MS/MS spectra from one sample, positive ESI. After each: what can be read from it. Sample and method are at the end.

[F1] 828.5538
184.0735	100 (C5H15NO4P+)
124.9997	2
185.0764	1
828.5530	1 (C48H79NO8P+ precursor)
What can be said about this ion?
Ion C48H79NO8P+, likely [M+H]+ of C48H78NO8P; structure open. RT 7.8 min. Energy setting: 30.

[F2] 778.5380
184.0733	100 (C5H15NO4P+)
86.0963	3
124.9992	1
Best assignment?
Ion C44H77NO8P+, likely [M+H]+ of C44H76NO8P; structure open. RT 7.8 min. Energy setting: 30.

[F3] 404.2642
88.1120	100 (C5H14N+)
97.0649	29 (C6H9O+)
123.0799	26 (C8H11O+)
177.8642	22
Identity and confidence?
Composition C20H38NO7+; not identified further. RT 7.8 min. Energy setting: 30.

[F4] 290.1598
169.0857	100 (C9H13O3+)
127.0751	45 (C7H11O2+)
227.1273	43 (C12H19O4+)
109.0649	37 (C7H9O+)
131.0834	34
239.7316	29
Best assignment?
Ion C13H24NO6+, likely [M+NH4]+ of C13H20O6; structure open. RT 7.8 min. Energy setting: 30.

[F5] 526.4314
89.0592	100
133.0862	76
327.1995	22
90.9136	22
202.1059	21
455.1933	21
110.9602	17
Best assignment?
Ion C27H60NO8+, likely [M+NH4]+ of C27H56O8; structure open. RT 7.8 min. Energy setting: 30.
Possible structures for C27H56O8 [M+NH4]+ (probability): CCCCCCCCCCCCCOCCOCCOCCOCCOCCOCCOCCO: 0.30 | CC(C)CCCCCCCCCCOCCOCCOCCOCCOCCOCCOCCO: 0.07 | CCCCCCCCCCCC(C)OCCOCCOCCOCCOCCOCCOCCO (in silico): 0.04 | not listed: 0.59

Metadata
Organism: Caenorhabditis elegans
Acquired on: Thermo Orbitrap ID-X Tribrid
Run details: material: whole worms (day 1 adults); method: positive mode lipidomics, C18; medium: NGM plates with OP50, 51 mM NaCl; time: day 1 adult; genotype: osm-8(dr170) mutant; chromatography: Reversed phase; Thermo Accucore Vanquish C18+ UHPLC (100 x 2.1mm, 1.5um)
Data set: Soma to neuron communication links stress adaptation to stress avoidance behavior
